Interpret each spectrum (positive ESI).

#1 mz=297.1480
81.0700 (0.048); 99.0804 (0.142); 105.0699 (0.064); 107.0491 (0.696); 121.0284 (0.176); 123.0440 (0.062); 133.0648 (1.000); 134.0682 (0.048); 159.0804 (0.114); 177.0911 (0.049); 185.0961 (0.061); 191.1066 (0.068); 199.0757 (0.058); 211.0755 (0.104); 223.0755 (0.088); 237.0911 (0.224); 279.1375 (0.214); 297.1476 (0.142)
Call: The ion is C19H21O3+. (p = 1.00). Retention time: 203 s.
Peak assignments: m/z 297.1476 precursor | m/z 279.1375 C19H19O2+ loss of H2O | m/z 237.0911 C16H13O2+ loss of C3H8O | m/z 223.0755 C15H11O2+ loss of C4H10O | m/z 211.0755 C14H11O2+ loss of C5H10O | m/z 199.0757 C13H11O2+ loss of C6H10O | m/z 191.1066 C12H15O2+ | m/z 185.0961 C13H13O+ | m/z 177.0911 C11H13O2+ | m/z 159.0804 C11H11O+ | m/z 133.0648 C9H9O+ | m/z 123.0440 C7H7O2+ | m/z 121.0284 C7H5O2+ | m/z 107.0491 C7H7O+ | m/z 105.0699 C8H9+ | m/z 99.0804 C6H11O+ | m/z 81.0700 C6H9+

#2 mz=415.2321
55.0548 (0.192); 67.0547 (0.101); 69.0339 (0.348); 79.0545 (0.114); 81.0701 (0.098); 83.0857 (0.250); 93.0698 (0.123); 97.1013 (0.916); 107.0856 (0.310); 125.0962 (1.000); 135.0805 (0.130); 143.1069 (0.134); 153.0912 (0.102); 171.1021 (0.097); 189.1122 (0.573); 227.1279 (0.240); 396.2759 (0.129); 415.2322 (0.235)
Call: The ion is C21H35O8+. (p = 0.94). Retention time: 230 s.
Peak assignments: m/z 415.2322 precursor | m/z 227.1279 C12H19O4+ | m/z 189.1122 C9H17O4+ | m/z 171.1021 C9H15O3+ | m/z 153.0912 C9H13O2+ | m/z 143.1069 C8H15O2+ | m/z 135.0805 C9H11O+ | m/z 107.0856 C8H11+ | m/z 97.1013 C7H13+ | m/z 93.0698 C7H9+ | m/z 83.0857 C6H11+ | m/z 81.0701 C6H9+ | m/z 79.0545 C6H7+ | m/z 69.0339 C4H5O+ | m/z 67.0547 C5H7+ | m/z 55.0548 C4H7+

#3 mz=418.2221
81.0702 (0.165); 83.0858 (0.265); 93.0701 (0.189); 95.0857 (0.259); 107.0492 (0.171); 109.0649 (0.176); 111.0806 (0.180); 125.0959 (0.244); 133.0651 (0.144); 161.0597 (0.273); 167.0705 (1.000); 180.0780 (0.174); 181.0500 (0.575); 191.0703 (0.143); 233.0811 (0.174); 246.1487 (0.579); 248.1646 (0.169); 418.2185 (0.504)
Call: Not annotated. Retention time: 228 s.

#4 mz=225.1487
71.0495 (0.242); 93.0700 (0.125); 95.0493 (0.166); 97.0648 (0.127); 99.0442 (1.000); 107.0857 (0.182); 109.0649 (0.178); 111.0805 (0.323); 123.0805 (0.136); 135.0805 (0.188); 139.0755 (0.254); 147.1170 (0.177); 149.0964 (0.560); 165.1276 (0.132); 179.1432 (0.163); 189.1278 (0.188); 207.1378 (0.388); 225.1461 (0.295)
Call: C13H21O3+; most likely C13H20O3 as [M+H]+. No structure assigned. (p = 0.89). Retention time: 209 s.
Peak assignments: m/z 225.1461 precursor | m/z 207.1378 C13H19O2+ loss of H2O | m/z 189.1278 C13H17O+ loss of 2 H2O | m/z 179.1432 C12H19O+ loss of CH2O2 | m/z 165.1276 C11H17O+ loss of C2H4O2 | m/z 149.0964 C10H13O+ loss of C3H8O2 | m/z 147.1170 C11H15+ loss of C2H6O3 | m/z 139.0755 C8H11O2+ loss of C5H10O | m/z 135.0805 C9H11O+ loss of C4H10O2 | m/z 111.0805 C7H11O+ | m/z 109.0649 C7H9O+ | m/z 107.0857 C8H11+ | m/z 99.0442 C5H7O2+ | m/z 97.0648 C6H9O+ | m/z 95.0493 C6H7O+ | m/z 93.0700 C7H9+ | m/z 71.0495 C4H7O+

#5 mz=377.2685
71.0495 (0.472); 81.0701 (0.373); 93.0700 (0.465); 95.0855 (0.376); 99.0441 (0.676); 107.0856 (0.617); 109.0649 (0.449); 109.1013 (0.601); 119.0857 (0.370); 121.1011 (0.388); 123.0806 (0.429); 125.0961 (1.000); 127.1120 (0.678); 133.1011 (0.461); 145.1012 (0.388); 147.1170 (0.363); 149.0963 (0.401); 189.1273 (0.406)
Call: Formula only (level 4): ion C23H37O4+; adduct uncertain. Retention time: 222 s.
Peak assignments: m/z 189.1273 C13H17O+ | m/z 149.0963 C10H13O+ | m/z 147.1170 C11H15+ | m/z 145.1012 C11H13+ | m/z 133.1011 C10H13+ | m/z 127.1120 C8H15O+ | m/z 121.1011 C9H13+ | m/z 119.0857 C9H11+ | m/z 109.1013 C8H13+ | m/z 109.0649 C7H9O+ | m/z 107.0856 C8H11+ | m/z 99.0441 C5H7O2+ | m/z 95.0855 C7H11+ | m/z 93.0700 C7H9+ | m/z 81.0701 C6H9+ | m/z 71.0495 C4H7O+

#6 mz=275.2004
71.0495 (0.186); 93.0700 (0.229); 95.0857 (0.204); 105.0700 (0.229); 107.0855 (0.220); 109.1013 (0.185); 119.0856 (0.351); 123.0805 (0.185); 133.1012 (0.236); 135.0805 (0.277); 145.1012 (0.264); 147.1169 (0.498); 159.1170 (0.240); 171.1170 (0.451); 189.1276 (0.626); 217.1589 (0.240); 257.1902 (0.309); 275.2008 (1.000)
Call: The ion is C18H27O2+. (p = 1.00). Retention time: 209 s.
Peak assignments: m/z 275.2008 precursor | m/z 257.1902 C18H25O+ loss of H2O | m/z 217.1589 C15H21O+ loss of C3H6O | m/z 189.1276 C13H17O+ loss of C5H10O | m/z 171.1170 C13H15+ | m/z 159.1170 C12H15+ | m/z 147.1169 C11H15+ | m/z 145.1012 C11H13+ | m/z 135.0805 C9H11O+ | m/z 133.1012 C10H13+ | m/z 119.0856 C9H11+ | m/z 109.1013 C8H13+ | m/z 107.0855 C8H11+ | m/z 105.0700 C8H9+ | m/z 95.0857 C7H11+ | m/z 93.0700 C7H9+ | m/z 71.0495 C4H7O+

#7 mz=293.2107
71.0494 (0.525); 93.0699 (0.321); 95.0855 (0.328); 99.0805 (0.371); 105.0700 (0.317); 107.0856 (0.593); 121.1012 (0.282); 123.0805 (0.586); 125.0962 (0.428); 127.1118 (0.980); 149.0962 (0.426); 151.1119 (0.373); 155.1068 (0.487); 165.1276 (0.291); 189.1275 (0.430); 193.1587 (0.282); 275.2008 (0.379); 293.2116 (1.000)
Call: The ion is C18H29O3+. Possibly formed in the source. (p = 1.00). Retention time: 232 s.
Peak assignments: m/z 293.2116 precursor | m/z 275.2008 C18H27O2+ loss of H2O | m/z 193.1587 C13H21O+ | m/z 189.1275 C13H17O+ | m/z 165.1276 C11H17O+ | m/z 155.1068 C9H15O2+ | m/z 151.1119 C10H15O+ | m/z 149.0962 C10H13O+ | m/z 127.1118 C8H15O+ | m/z 121.1012 C9H13+ | m/z 107.0856 C8H11+ | m/z 105.0700 C8H9+ | m/z 99.0805 C6H11O+ | m/z 95.0855 C7H11+ | m/z 93.0699 C7H9+ | m/z 71.0494 C4H7O+

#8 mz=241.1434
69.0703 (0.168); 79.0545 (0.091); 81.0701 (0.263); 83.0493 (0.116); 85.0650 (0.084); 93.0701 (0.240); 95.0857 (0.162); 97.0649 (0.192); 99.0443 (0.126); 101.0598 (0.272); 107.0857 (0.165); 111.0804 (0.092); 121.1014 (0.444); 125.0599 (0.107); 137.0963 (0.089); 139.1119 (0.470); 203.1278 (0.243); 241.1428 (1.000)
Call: The ion is C13H21O4+. (p = 0.98). Retention time: 212 s.
Possible structures for C13H20O4 [M+H]+ (probability): C#CCOC(=O)CCCCCCCCC(=O)O (in silico) 12% | other 88%
Peak assignments: m/z 241.1428 precursor | m/z 203.1278 C10H19O4+ loss of C3H2 | m/z 139.1119 C9H15O+ | m/z 137.0963 C9H13O+ | m/z 125.0599 C7H9O2+ | m/z 121.1014 C9H13+ | m/z 111.0804 C7H11O+ | m/z 107.0857 C8H11+ | m/z 101.0598 C5H9O2+ | m/z 99.0443 C5H7O2+ | m/z 97.0649 C6H9O+ | m/z 95.0857 C7H11+ | m/z 93.0701 C7H9+ | m/z 85.0650 C5H9O+ | m/z 83.0493 C5H7O+ | m/z 81.0701 C6H9+ | m/z 79.0545 C6H7+ | m/z 69.0703 C5H9+

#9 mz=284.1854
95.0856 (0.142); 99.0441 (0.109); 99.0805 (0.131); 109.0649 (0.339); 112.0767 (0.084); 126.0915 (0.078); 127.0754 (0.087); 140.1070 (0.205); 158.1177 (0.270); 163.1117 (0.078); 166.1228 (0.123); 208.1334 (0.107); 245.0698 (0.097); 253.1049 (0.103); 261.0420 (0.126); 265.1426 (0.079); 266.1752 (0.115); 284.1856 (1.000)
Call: The ion is C15H26NO4+. (p = 1.00). Retention time: 213 s.
Peak assignments: m/z 284.1856 precursor | m/z 266.1752 C15H24NO3+ loss of H2O | m/z 208.1334 C12H18NO2+ loss of C3H8O2 | m/z 166.1228 C10H16NO+ | m/z 163.1117 C11H15O+ | m/z 158.1177 C8H16NO2+ | m/z 140.1070 C8H14NO+ | m/z 127.0754 C7H11O2+ | m/z 126.0915 C7H12NO+ | m/z 112.0767 C6H10NO+ | m/z 109.0649 C7H9O+ | m/z 99.0805 C6H11O+ | m/z 99.0441 C5H7O2+ | m/z 95.0856 C7H11+

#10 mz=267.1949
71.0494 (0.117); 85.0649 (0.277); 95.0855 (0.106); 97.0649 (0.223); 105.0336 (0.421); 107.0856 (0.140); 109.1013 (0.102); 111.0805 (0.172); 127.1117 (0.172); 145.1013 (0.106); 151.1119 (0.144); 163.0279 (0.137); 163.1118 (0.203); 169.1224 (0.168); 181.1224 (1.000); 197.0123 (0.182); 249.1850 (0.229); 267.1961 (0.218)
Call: The ion is C16H27O3+. (p = 0.98). Retention time: 204 s.
Peak assignments: m/z 267.1961 precursor | m/z 249.1850 C16H25O2+ loss of H2O | m/z 181.1224 C11H17O2+ loss of C5H10O | m/z 169.1224 C10H17O2+ loss of C6H10O | m/z 163.1118 C11H15O+ | m/z 151.1119 C10H15O+ | m/z 145.1013 C11H13+ | m/z 127.1117 C8H15O+ | m/z 111.0805 C7H11O+ | m/z 109.1013 C8H13+ | m/z 107.0856 C8H11+ | m/z 105.0336 C7H5O+ | m/z 97.0649 C6H9O+ | m/z 95.0855 C7H11+ | m/z 85.0649 C5H9O+ | m/z 71.0494 C4H7O+

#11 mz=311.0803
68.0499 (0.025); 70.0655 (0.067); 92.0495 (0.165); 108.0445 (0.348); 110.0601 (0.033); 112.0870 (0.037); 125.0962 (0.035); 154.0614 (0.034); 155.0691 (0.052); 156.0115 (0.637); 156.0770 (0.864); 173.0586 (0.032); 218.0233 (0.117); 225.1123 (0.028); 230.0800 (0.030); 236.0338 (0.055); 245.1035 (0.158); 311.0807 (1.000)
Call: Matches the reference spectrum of Sulfadimethoxine. Formula C12H14N4O4S, ion [M+H]+, structure COc1cc(NS(=O)(=O)c2ccc(N)cc2)nc(OC)n1. The isomer Sulfadoxine (COc1ncnc(NS(=O)(=O)c2ccc(N)cc2)c1OC) fits about as well. Retention time: 219 s.
Peak assignments: m/z 311.0807 precursor | m/z 245.1035 C12H13N4O2+ loss of H2O2S | m/z 218.0233 C6H8N3O4S+ loss of C6H7N | m/z 156.0770 C6H10N3O2+ | m/z 156.0115 C6H6NO2S+ | m/z 154.0614 C6H8N3O2+ | m/z 110.0601 C6H8NO+ | m/z 108.0445 C6H6NO+ | m/z 92.0495 C6H6N+

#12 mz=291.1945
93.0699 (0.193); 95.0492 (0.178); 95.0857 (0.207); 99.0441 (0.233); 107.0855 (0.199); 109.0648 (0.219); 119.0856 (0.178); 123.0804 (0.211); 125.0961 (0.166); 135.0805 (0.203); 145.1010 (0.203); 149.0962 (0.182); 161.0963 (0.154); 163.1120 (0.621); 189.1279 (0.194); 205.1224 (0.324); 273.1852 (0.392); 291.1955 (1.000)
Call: The ion is C18H27O3+. (p = 1.00). Retention time: 202 s.
Peak assignments: m/z 291.1955 precursor | m/z 273.1852 C18H25O2+ loss of H2O | m/z 205.1224 C13H17O2+ loss of C5H10O | m/z 189.1279 C13H17O+ | m/z 163.1120 C11H15O+ | m/z 161.0963 C11H13O+ | m/z 149.0962 C10H13O+ | m/z 145.1010 C11H13+ | m/z 135.0805 C9H11O+ | m/z 119.0856 C9H11+ | m/z 109.0648 C7H9O+ | m/z 107.0855 C8H11+ | m/z 99.0441 C5H7O2+ | m/z 95.0857 C7H11+ | m/z 95.0492 C6H7O+ | m/z 93.0699 C7H9+

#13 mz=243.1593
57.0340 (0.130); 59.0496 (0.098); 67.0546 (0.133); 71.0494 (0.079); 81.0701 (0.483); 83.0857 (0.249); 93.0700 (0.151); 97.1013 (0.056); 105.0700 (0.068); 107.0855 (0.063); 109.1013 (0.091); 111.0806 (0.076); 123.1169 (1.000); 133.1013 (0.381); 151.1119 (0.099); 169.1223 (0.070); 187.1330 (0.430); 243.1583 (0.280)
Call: C13H23O4+; most likely C13H22O4 as [M+H]+. No structure assigned. (p = 0.96). Retention time: 210 s.
Peak assignments: m/z 243.1583 precursor | m/z 187.1330 C10H19O3+ loss of C3H4O | m/z 169.1223 C10H17O2+ loss of C3H6O2 | m/z 151.1119 C10H15O+ loss of C3H8O3 | m/z 133.1013 C10H13+ | m/z 123.1169 C9H15+ | m/z 111.0806 C7H11O+ | m/z 109.1013 C8H13+ | m/z 107.0855 C8H11+ | m/z 105.0700 C8H9+ | m/z 97.1013 C7H13+ | m/z 93.0700 C7H9+ | m/z 83.0857 C6H11+ | m/z 81.0701 C6H9+ | m/z 71.0494 C4H7O+ | m/z 67.0546 C5H7+ | m/z 59.0496 C3H7O+ | m/z 57.0340 C3H5O+

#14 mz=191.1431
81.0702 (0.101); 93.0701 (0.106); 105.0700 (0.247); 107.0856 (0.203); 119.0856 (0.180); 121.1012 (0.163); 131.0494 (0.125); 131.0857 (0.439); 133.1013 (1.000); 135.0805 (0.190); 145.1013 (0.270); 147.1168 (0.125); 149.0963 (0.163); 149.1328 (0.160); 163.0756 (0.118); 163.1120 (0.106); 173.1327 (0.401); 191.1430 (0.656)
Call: The ion is C13H19O+. (p = 1.00). Retention time: 231 s.
Peak assignments: m/z 191.1430 precursor | m/z 173.1327 C13H17+ loss of H2O | m/z 163.1120 C11H15O+ loss of C2H4 | m/z 149.1328 C11H17+ loss of C2H2O | m/z 149.0963 C10H13O+ loss of C3H6 | m/z 147.1168 C11H15+ loss of C2H4O | m/z 145.1013 C11H13+ loss of C2H6O | m/z 135.0805 C9H11O+ loss of C4H8 | m/z 133.1013 C10H13+ loss of C3H6O | m/z 131.0857 C10H11+ loss of C3H8O | m/z 121.1012 C9H13+ loss of C4H6O | m/z 119.0856 C9H11+ loss of C4H8O | m/z 107.0856 C8H11+ loss of C5H8O | m/z 105.0700 C8H9+ loss of C5H10O | m/z 93.0701 C7H9+ loss of C6H10O | m/z 81.0702 C6H9+

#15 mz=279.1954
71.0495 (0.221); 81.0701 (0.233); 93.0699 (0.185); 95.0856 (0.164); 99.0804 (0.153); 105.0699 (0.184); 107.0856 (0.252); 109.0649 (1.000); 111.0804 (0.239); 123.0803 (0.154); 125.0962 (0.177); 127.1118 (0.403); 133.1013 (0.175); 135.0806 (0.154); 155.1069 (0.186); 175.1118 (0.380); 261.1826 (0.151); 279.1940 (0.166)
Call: The ion is C17H27O3+. (p = 0.99). Retention time: 228 s.
Peak assignments: m/z 279.1940 precursor | m/z 175.1118 C12H15O+ | m/z 155.1069 C9H15O2+ | m/z 135.0806 C9H11O+ | m/z 133.1013 C10H13+ | m/z 127.1118 C8H15O+ | m/z 111.0804 C7H11O+ | m/z 109.0649 C7H9O+ | m/z 107.0856 C8H11+ | m/z 105.0699 C8H9+ | m/z 99.0804 C6H11O+ | m/z 95.0856 C7H11+ | m/z 93.0699 C7H9+ | m/z 81.0701 C6H9+ | m/z 71.0495 C4H7O+

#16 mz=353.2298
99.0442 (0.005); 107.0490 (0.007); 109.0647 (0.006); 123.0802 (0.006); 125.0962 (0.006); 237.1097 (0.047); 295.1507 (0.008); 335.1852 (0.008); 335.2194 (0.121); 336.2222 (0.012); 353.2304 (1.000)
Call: C18H34NaO5+; most likely C18H34O5 as [M+Na]+. No structure assigned. (p = 0.99). Retention time: 202 s.
Peak assignments: m/z 353.2304 precursor | m/z 335.2194 C18H32NaO4+ loss of H2O | m/z 295.1507 C14H24NaO5+ loss of C4H10 | m/z 237.1097 C11H18NaO4+ | m/z 109.0647 C7H9O+ | m/z 107.0490 C7H7O+ | m/z 99.0442 C5H7O2+

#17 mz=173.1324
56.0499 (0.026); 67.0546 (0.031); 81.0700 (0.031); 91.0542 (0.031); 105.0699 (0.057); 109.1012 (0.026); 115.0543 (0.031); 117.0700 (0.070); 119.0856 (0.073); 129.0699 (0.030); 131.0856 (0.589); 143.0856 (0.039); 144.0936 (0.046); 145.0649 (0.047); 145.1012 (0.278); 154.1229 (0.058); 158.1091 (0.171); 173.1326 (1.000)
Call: The ion is C13H17+. (p = 1.00). Retention time: 231 s.
Peak assignments: m/z 173.1326 precursor | m/z 158.1091 C12H14+• | m/z 145.1012 C11H13+ loss of C2H4 | m/z 143.0856 C11H11+ loss of C2H6 | m/z 131.0856 C10H11+ loss of C3H6 | m/z 129.0699 C10H9+ loss of C3H8 | m/z 119.0856 C9H11+ loss of C4H6 | m/z 117.0700 C9H9+ loss of C4H8 | m/z 115.0543 C9H7+ loss of C4H10 | m/z 109.1012 C8H13+ loss of C5H4 | m/z 105.0699 C8H9+ loss of C5H8 | m/z 91.0542 C7H7+ loss of C6H10 | m/z 81.0700 C6H9+ loss of C7H8 | m/z 67.0546 C5H7+

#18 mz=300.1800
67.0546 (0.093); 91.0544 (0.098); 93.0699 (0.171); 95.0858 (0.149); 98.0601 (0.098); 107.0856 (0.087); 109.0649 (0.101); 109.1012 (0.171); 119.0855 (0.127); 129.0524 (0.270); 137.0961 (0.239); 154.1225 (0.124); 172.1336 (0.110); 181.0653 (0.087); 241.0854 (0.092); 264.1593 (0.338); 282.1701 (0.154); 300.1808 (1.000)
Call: The ion is C15H26NO5+. (p = 0.99). Retention time: 218 s.
Peak assignments: m/z 300.1808 precursor | m/z 282.1701 C15H24NO4+ loss of H2O | m/z 264.1593 C15H22NO3+ loss of 2 H2O | m/z 172.1336 C9H18NO2+ | m/z 154.1225 C9H16NO+ | m/z 137.0961 C9H13O+ | m/z 119.0855 C9H11+ | m/z 109.1012 C8H13+ | m/z 109.0649 C7H9O+ | m/z 107.0856 C8H11+ | m/z 98.0601 C5H8NO+ | m/z 95.0858 C7H11+ | m/z 93.0699 C7H9+ | m/z 91.0544 C7H7+ | m/z 67.0546 C5H7+

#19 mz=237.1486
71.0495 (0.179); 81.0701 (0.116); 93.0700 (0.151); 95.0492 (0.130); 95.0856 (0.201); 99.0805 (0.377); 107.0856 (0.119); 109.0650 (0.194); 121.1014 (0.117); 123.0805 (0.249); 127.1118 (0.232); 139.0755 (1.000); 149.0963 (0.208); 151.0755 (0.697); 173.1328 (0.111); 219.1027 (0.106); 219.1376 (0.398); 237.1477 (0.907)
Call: The ion is C14H21O3+. (p = 1.00). Retention time: 220 s.
Peak assignments: m/z 237.1477 precursor | m/z 219.1376 C14H19O2+ loss of H2O | m/z 173.1328 C13H17+ loss of CH2O2 + H2O | m/z 151.0755 C9H11O2+ loss of C5H10O | m/z 149.0963 C10H13O+ loss of C4H8O2 | m/z 139.0755 C8H11O2+ loss of C6H10O | m/z 127.1118 C8H15O+ | m/z 121.1014 C9H13+ | m/z 109.0650 C7H9O+ | m/z 107.0856 C8H11+ | m/z 99.0805 C6H11O+ | m/z 95.0856 C7H11+ | m/z 95.0492 C6H7O+ | m/z 93.0700 C7H9+ | m/z 81.0701 C6H9+ | m/z 71.0495 C4H7O+

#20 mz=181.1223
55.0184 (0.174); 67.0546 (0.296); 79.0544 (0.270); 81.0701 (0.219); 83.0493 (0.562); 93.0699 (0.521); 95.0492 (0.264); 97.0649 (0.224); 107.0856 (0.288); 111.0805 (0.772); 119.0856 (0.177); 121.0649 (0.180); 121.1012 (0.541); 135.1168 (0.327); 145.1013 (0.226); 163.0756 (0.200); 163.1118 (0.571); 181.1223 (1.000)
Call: The ion is C11H17O2+. (p = 1.00). Retention time: 211 s.
Peak assignments: m/z 181.1223 precursor | m/z 163.1118 C11H15O+ loss of H2O | m/z 145.1013 C11H13+ loss of 2 H2O | m/z 135.1168 C10H15+ loss of CH2O2 | m/z 121.1012 C9H13+ loss of C2H4O2 | m/z 121.0649 C8H9O+ loss of C3H8O | m/z 119.0856 C9H11+ loss of C2H6O2 | m/z 111.0805 C7H11O+ loss of C4H6O | m/z 107.0856 C8H11+ loss of C3H6O2 | m/z 97.0649 C6H9O+ loss of C5H8O | m/z 95.0492 C6H7O+ loss of C5H10O | m/z 93.0699 C7H9+ loss of C4H8O2 | m/z 83.0493 C5H7O+ loss of C6H10O | m/z 81.0701 C6H9+ | m/z 79.0544 C6H7+ | m/z 67.0546 C5H7+ | m/z 55.0184 C3H3O+

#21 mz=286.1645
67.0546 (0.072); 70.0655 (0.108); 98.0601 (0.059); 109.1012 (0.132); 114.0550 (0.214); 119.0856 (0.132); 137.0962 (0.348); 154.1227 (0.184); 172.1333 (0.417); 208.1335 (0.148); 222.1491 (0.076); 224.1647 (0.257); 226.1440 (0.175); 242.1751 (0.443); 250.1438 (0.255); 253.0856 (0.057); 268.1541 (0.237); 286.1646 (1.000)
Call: The ion is C14H24NO5+. (p = 0.99). Retention time: 201 s.
Peak assignments: m/z 286.1646 precursor | m/z 268.1541 C14H22NO4+ loss of H2O | m/z 250.1438 C14H20NO3+ loss of 2 H2O | m/z 242.1751 C13H24NO3+ loss of CO2 | m/z 226.1440 C12H20NO3+ loss of C2H4O2 | m/z 224.1647 C13H22NO2+ loss of CH2O3 | m/z 222.1491 C13H20NO2+ loss of CH2O2 + H2O | m/z 208.1335 C12H18NO2+ loss of C2H6O3 | m/z 172.1333 C9H18NO2+ | m/z 154.1227 C9H16NO+ | m/z 137.0962 C9H13O+ | m/z 119.0856 C9H11+ | m/z 114.0550 C5H8NO2+ | m/z 109.1012 C8H13+ | m/z 98.0601 C5H8NO+ | m/z 70.0655 C4H8N+ | m/z 67.0546 C5H7+

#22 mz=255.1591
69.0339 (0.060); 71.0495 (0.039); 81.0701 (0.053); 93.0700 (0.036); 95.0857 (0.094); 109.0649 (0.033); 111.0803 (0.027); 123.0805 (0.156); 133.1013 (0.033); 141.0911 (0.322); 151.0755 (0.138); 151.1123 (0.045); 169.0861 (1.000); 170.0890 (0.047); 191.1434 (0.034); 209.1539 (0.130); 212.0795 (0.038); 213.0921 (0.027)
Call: The ion is C14H23O4+. (p = 1.00). Retention time: 215 s.
Peak assignments: m/z 209.1539 C13H21O2+ loss of CH2O2 | m/z 169.0861 C9H13O3+ loss of C5H10O | m/z 151.1123 C10H15O+ | m/z 151.0755 C9H11O2+ | m/z 141.0911 C8H13O2+ | m/z 95.0857 C7H11+ | m/z 81.0701 C6H9+ | m/z 69.0339 C4H5O+

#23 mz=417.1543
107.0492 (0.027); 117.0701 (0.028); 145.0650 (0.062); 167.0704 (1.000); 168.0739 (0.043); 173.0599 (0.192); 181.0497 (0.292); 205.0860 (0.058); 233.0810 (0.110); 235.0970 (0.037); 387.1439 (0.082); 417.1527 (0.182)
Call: The ion is C22H25O8+. (p = 0.99). Retention time: 204 s.
Peak assignments: m/z 417.1527 precursor | m/z 387.1439 C21H23O7+ loss of CH2O | m/z 233.0810 C13H13O4+ | m/z 205.0860 C12H13O3+ | m/z 181.0497 C9H9O4+ | m/z 173.0599 C11H9O2+ | m/z 167.0704 C9H11O3+ | m/z 145.0650 C10H9O+

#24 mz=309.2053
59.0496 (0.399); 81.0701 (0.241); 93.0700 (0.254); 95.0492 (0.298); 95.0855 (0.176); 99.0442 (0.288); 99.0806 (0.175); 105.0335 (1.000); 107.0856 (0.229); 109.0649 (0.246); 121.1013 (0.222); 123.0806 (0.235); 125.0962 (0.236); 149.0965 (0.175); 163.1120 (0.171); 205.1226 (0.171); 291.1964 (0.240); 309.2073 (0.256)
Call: The ion is C18H29O4+. (p = 0.99). Retention time: 206 s.
Peak assignments: m/z 309.2073 precursor | m/z 291.1964 C18H27O3+ loss of H2O | m/z 205.1226 C13H17O2+ | m/z 163.1120 C11H15O+ | m/z 149.0965 C10H13O+ | m/z 121.1013 C9H13+ | m/z 109.0649 C7H9O+ | m/z 107.0856 C8H11+ | m/z 105.0335 C7H5O+ | m/z 99.0806 C6H11O+ | m/z 99.0442 C5H7O2+ | m/z 95.0855 C7H11+ | m/z 95.0492 C6H7O+ | m/z 93.0700 C7H9+ | m/z 81.0701 C6H9+ | m/z 59.0496 C3H7O+

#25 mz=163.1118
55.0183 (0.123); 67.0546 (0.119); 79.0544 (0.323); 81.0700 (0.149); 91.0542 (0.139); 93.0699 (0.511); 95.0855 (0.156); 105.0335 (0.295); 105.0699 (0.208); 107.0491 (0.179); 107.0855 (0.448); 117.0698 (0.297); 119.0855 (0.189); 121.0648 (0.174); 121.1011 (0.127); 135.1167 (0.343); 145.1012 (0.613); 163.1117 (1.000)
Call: The ion is C11H15O+. (p = 1.00). Retention time: 233 s.
Peak assignments: m/z 163.1117 precursor | m/z 145.1012 C11H13+ loss of H2O | m/z 135.1167 C10H15+ loss of CO | m/z 121.1011 C9H13+ loss of C2H2O | m/z 121.0648 C8H9O+ loss of C3H6 | m/z 119.0855 C9H11+ loss of C2H4O | m/z 117.0698 C9H9+ loss of C2H6O | m/z 107.0855 C8H11+ loss of C3H4O | m/z 107.0491 C7H7O+ loss of C4H8 | m/z 105.0699 C8H9+ loss of C3H6O | m/z 105.0335 C7H5O+ loss of C4H10 | m/z 95.0855 C7H11+ loss of C4H4O | m/z 93.0699 C7H9+ loss of C4H6O | m/z 91.0542 C7H7+ loss of C4H8O | m/z 81.0700 C6H9+ loss of C5H6O | m/z 79.0544 C6H7+ loss of C5H8O | m/z 67.0546 C5H7+ loss of C6H8O | m/z 55.0183 C3H3O+

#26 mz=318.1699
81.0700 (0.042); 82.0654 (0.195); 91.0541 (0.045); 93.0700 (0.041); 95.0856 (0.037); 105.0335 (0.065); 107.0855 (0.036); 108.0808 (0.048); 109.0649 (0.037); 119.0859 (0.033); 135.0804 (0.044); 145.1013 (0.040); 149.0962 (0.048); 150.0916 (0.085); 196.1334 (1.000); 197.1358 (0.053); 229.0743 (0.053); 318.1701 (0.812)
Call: Tentative: cocaethylene (C18H23NO4, [M+H]+), CCOC(=O)C1C(OC(=O)c2ccccc2)CC2CCC1N2C, or a close isomer. Retention time: 208 s.
Peak assignments: m/z 318.1701 precursor | m/z 196.1334 C11H18NO2+ | m/z 150.0916 C9H12NO+ | m/z 108.0808 C7H10N+ | m/z 105.0335 C7H5O+ | m/z 91.0541 C7H7+ | m/z 82.0654 C5H8N+

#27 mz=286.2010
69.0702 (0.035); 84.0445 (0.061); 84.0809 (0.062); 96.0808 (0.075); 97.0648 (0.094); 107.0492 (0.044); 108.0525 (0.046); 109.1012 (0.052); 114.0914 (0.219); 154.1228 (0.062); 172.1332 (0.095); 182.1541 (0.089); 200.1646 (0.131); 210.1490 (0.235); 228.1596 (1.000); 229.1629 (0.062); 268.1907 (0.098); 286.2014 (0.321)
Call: The ion is C15H28NO4+. (p = 0.99). Retention time: 227 s.
Peak assignments: m/z 286.2014 precursor | m/z 268.1907 C15H26NO3+ loss of H2O | m/z 228.1596 C12H22NO3+ loss of C3H6O | m/z 210.1490 C12H20NO2+ loss of C3H8O2 | m/z 200.1646 C11H22NO2+ loss of C4H6O2 | m/z 182.1541 C11H20NO+ | m/z 172.1332 C9H18NO2+ | m/z 154.1228 C9H16NO+ | m/z 114.0914 C6H12NO+ | m/z 109.1012 C8H13+ | m/z 107.0492 C7H7O+ | m/z 97.0648 C6H9O+ | m/z 96.0808 C6H10N+ | m/z 84.0809 C5H10N+ | m/z 84.0445 C4H6NO+

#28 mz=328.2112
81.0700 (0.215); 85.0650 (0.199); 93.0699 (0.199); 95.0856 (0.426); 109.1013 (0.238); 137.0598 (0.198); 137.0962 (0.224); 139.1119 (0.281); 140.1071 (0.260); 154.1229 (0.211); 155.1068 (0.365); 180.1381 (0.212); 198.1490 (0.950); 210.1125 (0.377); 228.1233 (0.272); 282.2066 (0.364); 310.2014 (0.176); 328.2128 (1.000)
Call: The ion is C17H30NO5+. (p = 0.92). Retention time: 210 s.
Peak assignments: m/z 328.2128 precursor | m/z 310.2014 C17H28NO4+ loss of H2O | m/z 282.2066 C16H28NO3+ loss of CH2O2 | m/z 228.1233 C11H18NO4+ | m/z 210.1125 C11H16NO3+ | m/z 198.1490 C11H20NO2+ | m/z 180.1381 C11H18NO+ | m/z 155.1068 C9H15O2+ | m/z 154.1229 C9H16NO+ | m/z 140.1071 C8H14NO+ | m/z 139.1119 C9H15O+ | m/z 137.0962 C9H13O+ | m/z 137.0598 C8H9O2+ | m/z 109.1013 C8H13+ | m/z 95.0856 C7H11+ | m/z 93.0699 C7H9+ | m/z 85.0650 C5H9O+ | m/z 81.0700 C6H9+

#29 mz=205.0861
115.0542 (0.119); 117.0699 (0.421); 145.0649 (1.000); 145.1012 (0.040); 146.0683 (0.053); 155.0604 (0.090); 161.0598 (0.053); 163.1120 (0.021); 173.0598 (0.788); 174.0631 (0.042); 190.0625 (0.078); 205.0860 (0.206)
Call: The ion is C12H13O3+. (p = 1.00). Retention time: 228 s.
Peak assignments: m/z 205.0860 precursor | m/z 173.0598 C11H9O2+ loss of CH4O | m/z 161.0598 C10H9O2+ loss of C2H4O | m/z 145.0649 C10H9O+ loss of C2H4O2 | m/z 117.0699 C9H9+ loss of C3H4O3 | m/z 115.0542 C9H7+ loss of C3H6O3

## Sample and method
MS platform: Q Exactive
Method: C18 RP-UHPLC Q Exactive positive
Run type: blank
Data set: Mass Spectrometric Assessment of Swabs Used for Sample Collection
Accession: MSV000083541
